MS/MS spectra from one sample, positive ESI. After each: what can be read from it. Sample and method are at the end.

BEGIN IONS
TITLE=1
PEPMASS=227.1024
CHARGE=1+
209.0927 26 C10H13N2O3+ (H2O lost)
194.0695 17 C9H10N2O3+•
166.0739 64 C8H10N2O2+•
165.0658 23 C8H9N2O2+ (C2H6O2 lost)
163.0871 67 C9H11N2O+ (CH2O2 + H2O lost)
153.0648 28
151.0850 62
150.0781 92 C8H10N2O+•
149.0710 100 C8H9N2O+ (C2H6O3 lost)
148.0625 23 C8H8N2O+•
137.0709 29 C7H9N2O+ (C3H6O3 lost)
136.0631 83 C7H8N2O+•
135.0557 28 C7H7N2O+ (C3H8O3 lost)
123.0598 28
END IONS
Likely formula C10H14N2O4 ([M+H]+, ion C10H15N2O4+). RT = 0.4 min

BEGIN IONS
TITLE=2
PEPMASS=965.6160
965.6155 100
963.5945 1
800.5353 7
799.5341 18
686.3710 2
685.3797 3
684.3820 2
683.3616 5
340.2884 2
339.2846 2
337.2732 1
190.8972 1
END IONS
Unknown. RT = 10.6 min

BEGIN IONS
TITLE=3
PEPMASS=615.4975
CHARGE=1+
615.4991 9 precursor
359.2585 12 C23H35O3+
314.2770 21
313.2741 100 C19H37O3+
286.2250 5
285.2214 22 C20H29O+
268.2145 4
267.2104 15 C20H27+
239.2373 4 C16H31O+
201.1632 10 C15H21+
187.1483 5 C14H19+
END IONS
Likely formula C39H66O5 ([M+H]+, ion C39H67O5+). Class: Glycerolipids. RT = 10.1 min

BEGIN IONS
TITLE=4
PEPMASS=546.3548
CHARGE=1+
546.3539 26 precursor
528.3477 4
185.0763 8
184.0733 100 C5H15NO4P+
104.1077 20 C5H14NO+
86.0960 4 C5H12N+
END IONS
Level 3: LPC 20:3 | C28H52NO7P | [M+H]+. RT = 7.0 min

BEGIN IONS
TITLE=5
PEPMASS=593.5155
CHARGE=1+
576.5033 14
575.5040 21 C37H67O4+ (H2O lost)
338.2780 18
337.2741 71 C21H37O3+
314.2773 22
313.2743 100 C19H37O3+
263.2378 10 C18H31O+
245.2271 9 C18H29+
239.2369 6 C16H31O+
123.1163 6 C9H15+
121.1025 5
109.1022 5 C8H13+
95.0868 8
81.0703 4 C6H9+
END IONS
Likely formula C37H68O5 ([M+H]+, ion C37H69O5+). Class: Glycerolipids. RT = 10.6 min

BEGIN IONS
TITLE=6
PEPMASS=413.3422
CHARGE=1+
413.3412 100 precursor
395.3306 20 C28H43O+ (H2O lost)
377.3161 6
271.2067 13 C19H27O+ (C9H18O lost)
253.1918 6
175.1117 7 C12H15O+
159.1172 5 C12H15+
135.1172 7 C10H15+
69.0719 5
END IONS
Composition C28H45O2+; not identified further. Class: Steroids and steroid derivatives. RT = 9.5 min

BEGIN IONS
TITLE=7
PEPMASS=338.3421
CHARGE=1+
338.3418 100 precursor
321.3164 54 C22H41O+ (NH3 lost)
303.3044 52 C22H39+ (H2O + NH3 lost)
149.1320 71 C11H17+ (C11H27NO lost)
135.1171 98 C10H15+
125.0960 49 C8H13O+
121.1016 66 C9H13+
114.0916 71 C6H12NO+
111.0809 54 C7H11O+
109.1013 60 C8H13+
100.0761 53 C5H10NO+
97.1019 85 C7H13+
95.0864 51 C7H11+
83.0861 73 C6H11+
END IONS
Composition C22H44NO+; not identified further. Class: Fatty Acyls. RT = 9.7 min

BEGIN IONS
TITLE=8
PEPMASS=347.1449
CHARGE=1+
347.1447 100 precursor
304.1219 8
303.1186 59 C12H19N2O7+ (C2H4O lost)
288.1305 9 C12H20N2O6+•
287.0878 9 C11H15N2O7+ (C3H8O lost)
244.1416 11
244.1045 12 C10H16N2O5+•
243.0968 11 C10H15N2O5+ (C4H8O3 lost)
227.1019 9 C10H15N2O4+ (C4H8O4 lost)
200.1153 30
199.1072 9 C9H15N2O3+ (C5H8O5 lost)
197.0919 11 C9H13N2O3+ (C5H10O5 lost)
186.0994 22
185.0918 10 C8H13N2O3+ (C6H10O5 lost)
END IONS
C14H22N2O8, [M+H]+: Porphyra-334 or an isomer (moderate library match). COC1=C(NC(C(=O)O)C(C)O)CC(O)(CO)CC1=NCC(=O)O. (Organic acids and derivatives / Carboxylic acids and derivatives). RT = 0.3 min

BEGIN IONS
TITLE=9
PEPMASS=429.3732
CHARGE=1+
429.3730 21 precursor
219.1374 12 C14H19O2+
205.1224 24 C13H17O2+
201.1283 6 C14H17O+
191.1063 16 C12H15O2+
177.0914 23 C11H13O2+
175.1127 7 C12H15O+
167.0694 13
166.0944 9
165.0909 100 C10H13O2+
163.1121 20 C11H15O+
151.0750 6 C9H11O2+
149.0963 11 C10H13O+
137.0948 6
END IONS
Composition C29H49O2+; not identified further. Class: Prenol lipids. RT = 10.7 min

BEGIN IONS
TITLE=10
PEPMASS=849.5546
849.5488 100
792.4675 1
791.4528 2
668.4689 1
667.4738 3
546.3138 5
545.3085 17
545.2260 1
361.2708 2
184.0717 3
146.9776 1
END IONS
Unassigned. RT = 10.6 min

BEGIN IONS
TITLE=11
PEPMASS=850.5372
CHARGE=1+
850.5344 79 precursor
848.5350 19
847.5328 25
793.4730 8
792.4653 35
791.4608 60 C45H69NaO8P+ (C3H9N lost)
669.4769 13
668.4713 50
667.4704 100
645.4852 14
184.0774 6
164.9927 5 C2H7NaO5P+
146.9822 52 C2H5NaO4P+
86.0970 11 C5H12N+
END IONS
Likely formula C48H78NO8P ([M+Na]+, ion C48H78NNaO8P+). Class: Glycerophospholipids. RT = 10.2 min

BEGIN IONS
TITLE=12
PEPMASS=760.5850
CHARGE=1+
760.5826 12 precursor
621.4888 10
185.0789 5
184.0733 100 C5H15NO4P+
END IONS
Fragments are those of a phosphatidylcholine. Mass fits PC 34:1, C42H82NO8P, as [M+H]+. Sum composition; the individual chains are not resolved. RT = 10.1 min

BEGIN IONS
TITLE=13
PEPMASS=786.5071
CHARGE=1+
647.4927 12
646.4916 48
645.4885 100 C43H65O4+ (C2H8NO4P lost)
362.2770 5
361.2731 24 C23H37O3+
360.2612 6
359.2578 22 C23H35O3+
330.2812 8
203.1789 11 C15H23+
201.1638 5 C15H21+
184.0741 9 C5H15NO4P+
133.1014 5 C10H13+
131.0860 8 C10H11+
119.0863 6 C9H11+
END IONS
Composition C45H73NO8P+; not identified further. Class: Glycerophospholipids. RT = 9.9 min

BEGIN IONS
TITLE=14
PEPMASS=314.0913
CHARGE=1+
178.0730 7 C7H8N5O+ (C4H8O3S lost)
164.0557 17
137.0615 7
136.0617 100 C5H6N5+ protonated adenine
97.0281 11 C5H5O2+
END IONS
5'-Deoxy-5'-(methylsulfinyl)adenosine, C11H15N5O4S, [M+H]+, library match (level 2). SMILES CS(=O)CC1OC(n2cnc3c(N)ncnc32)C(O)C1O. Compound class: Nucleosides, nucleotides, and analogues / 5'-deoxyribonucleosides. RT = 0.4 min

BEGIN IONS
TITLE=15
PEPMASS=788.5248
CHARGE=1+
649.5113 11
648.5067 58
647.5038 100 C43H67O4+ (C2H8NO4P lost)
364.2915 6
363.2892 24 C23H39O3+
332.2952 6 C22H38NO+
184.0734 25 C5H15NO4P+
117.0709 5
END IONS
Composition C45H75NO8P+; not identified further. Class: Glycerophospholipids. RT = 10.2 min

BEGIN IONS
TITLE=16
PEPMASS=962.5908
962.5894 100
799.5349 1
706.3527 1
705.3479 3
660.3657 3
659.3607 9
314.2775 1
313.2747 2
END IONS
Unknown. RT = 10.1 min

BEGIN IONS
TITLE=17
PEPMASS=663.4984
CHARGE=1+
663.4976 100 precursor
362.2765 18
361.2740 77 C23H37O3+
359.2582 57 C23H35O3+
287.2372 14 C20H31O+
285.2202 28 C20H29O+
269.2281 17
267.2115 25 C20H27+
203.1778 18
201.1633 27 C15H21+
175.1480 18 C13H19+
173.1323 16 C13H17+
145.1002 16
133.1021 26 C10H13+
END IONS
Likely formula C43H66O5 ([M+H]+, ion C43H67O5+). Class: Glycerolipids. RT = 10.3 min

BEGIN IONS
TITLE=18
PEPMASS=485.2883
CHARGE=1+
315.2829 5
314.2792 22
313.2746 100 C19H37O3+ (C3H9O6P lost)
312.2549 5
311.2567 14
257.2468 8 C16H33O2+
173.0205 4 C3H10O6P+
95.0850 5
END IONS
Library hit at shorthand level: LPG 16:0 | C22H45O9P | [M+H]+. Class: lysophosphatidylglycerol. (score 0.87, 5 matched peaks). RT = 7.0 min

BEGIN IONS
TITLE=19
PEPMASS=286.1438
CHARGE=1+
286.1403 14
238.8767 13
230.8720 17
228.8938 22
220.8717 13
210.8838 19
201.0540 100 C12H9O3+ (C5H11N lost)
192.8716 14
171.0418 17
143.0493 21 C10H7O+ (C7H13NO2 lost)
135.0450 36 C8H7O2+ (C9H13NO lost)
133.9761 10
116.9724 11
115.9642 22
END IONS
Composition C17H20NO3+; not identified further. Class: Benzodioxoles. RT = 11.0 min

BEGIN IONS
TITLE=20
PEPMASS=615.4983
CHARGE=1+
615.4963 11 precursor
359.2560 10
314.2775 21
313.2737 100 C19H37O3+
286.2247 5
285.2215 24 C20H29O+
267.2104 17 C20H27+
257.2406 4
239.2368 5 C16H31O+
201.1641 10 C15H21+
187.1481 6 C14H19+
175.1475 4 C13H19+
END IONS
Likely formula C39H66O5 ([M+H]+, ion C39H67O5+). Class: Glycerolipids. RT = 10.7 min

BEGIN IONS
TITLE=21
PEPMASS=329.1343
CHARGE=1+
279.0979 100 C13H15N2O5+ (CH6O2 lost)
253.1171 32
233.0918 73 C12H13N2O3+ (C2H8O4 lost)
211.0710 63 C9H11N2O4+ (C5H10O3 lost)
207.0777 37
205.0971 24 C11H13N2O2+ (C3H8O5 lost)
195.0765 26 C9H11N2O3+ (C5H10O4 lost)
189.1012 25
187.0863 31 C11H11N2O+ (C3H10O6 lost)
181.0610 23 C8H9N2O3+ (C6H12O4 lost)
176.0939 34 C10H12N2O+•
161.0711 31 C9H9N2O+ (C5H12O6 lost)
150.0784 30 C8H10N2O+•
149.0706 30 C8H9N2O+ (C6H12O6 lost)
END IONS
Likely formula C14H20N2O7 ([M+H]+, ion C14H21N2O7+). RT = 2.7 min.
Chance of each structure for C14H20N2O7 [M+H]+: CC=C(NC1=C(OC)C(=NCC(=O)O)CC(O)(CO)C1)C(=O)O (21%); COC1=C(NC(C(=O)O)C(C)O)C=C(CO)CC1=NCC(=O)O (in silico) (7%); other (72%)

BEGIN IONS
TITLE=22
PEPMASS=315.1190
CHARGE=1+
265.0811 100 C12H13N2O5+ (CH6O2 lost)
239.1004 26
237.0869 16 C11H13N2O4+ (C2H6O3 lost)
219.0755 45 C11H11N2O3+ (C2H8O4 lost)
211.0710 34 C9H11N2O4+ (C4H8O3 lost)
207.0770 24 C10H11N2O3+ (C3H8O4 lost)
193.0970 22 C10H13N2O2+ (C3H6O5 lost)
191.0818 26 C10H11N2O2+ (C3H8O5 lost)
181.0624 27
175.0862 29 C10H11N2O+ (C3H8O6 lost)
174.0789 18 C10H10N2O+•
173.0694 25
162.0782 25 C9H10N2O+•
161.0699 16
END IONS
Likely formula C13H18N2O7 ([M+H]+, ion C13H19N2O7+). Class: Carboxylic acids and derivatives. RT = 1.0 min

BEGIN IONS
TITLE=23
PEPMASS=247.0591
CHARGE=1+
247.0594 10 precursor
235.0270 6
232.0372 22 C12H8O5+•
218.0169 18
217.9927 5
217.0129 100
189.0187 17
161.0213 6
END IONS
Neutral formula C13H10O5 ([M+H]+); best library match Isopimpinellin, SMILES COc1c2ccoc2c(OC)c2oc(=O)ccc12. A positional isomer or stereoisomer could give the same spectrum. Belongs to Phenylpropanoids and polyketides > Coumarins and derivatives. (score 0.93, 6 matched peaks). RT = 5.2 min

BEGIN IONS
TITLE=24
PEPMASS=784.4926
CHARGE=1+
645.4799 14
644.4758 38
643.4733 100 C43H63O4+ (C2H8NO4P lost)
360.2605 8
359.2603 32 C26H33N+•
328.2652 9
201.1629 9 C15H21+
184.0732 11 C5H15NO4P+
173.1326 5 C13H17+
145.1006 5 C11H13+
131.0869 7
121.1010 5 C9H13+
119.0873 5
93.0714 5
END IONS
Composition C45H71NO8P+; not identified further. Class: Glycerophospholipids. RT = 9.5 min

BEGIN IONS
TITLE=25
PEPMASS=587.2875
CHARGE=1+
587.2831 15 precursor
466.2284 14
465.2244 51 C26H31N3O5+•
464.2185 100 C26H30N3O5+ (C7H9NO lost)
451.2065 14
450.2039 50
392.1964 6 C23H26N3O3+ (C10H13NO3 lost)
285.1224 5 C16H17N2O3+
END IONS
Likely formula C33H38N4O6 ([M+H]+, ion C33H39N4O6+). Class: Tetrapyrroles and derivatives. RT = 5.1 min.
Chance of each structure for C33H38N4O6 [M+H]+: C=CC1=C(C)C(Cc2[nH]c(C=c3[nH]c(=CC4=NC(=O)C(C)C4=CC)c(C)c3CCC(=O)O)c(CCC(=O)O)c2C)NC1=O (30%); other (70%)

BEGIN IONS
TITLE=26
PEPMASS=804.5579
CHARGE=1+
804.5524 14 precursor
801.5447 13
800.5369 6
185.0768 7
184.0733 100 C5H15NO4P+
END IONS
PC 38:7, C46H78NO8P, [M+H]+; phosphatidylcholine by its class-specific fragments. RT = 10.6 min

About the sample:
Source given for the study: food metagenome
Instrument: maXis
Preparation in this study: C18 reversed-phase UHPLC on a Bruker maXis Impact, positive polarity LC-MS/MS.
Material: seaweed, laver, roasted
Setting: food
Method: maXis Impact C18 RP-UHPLC positive mode
Data set: GFOP CMI workshop test data
Tags: CMI workshop
Repository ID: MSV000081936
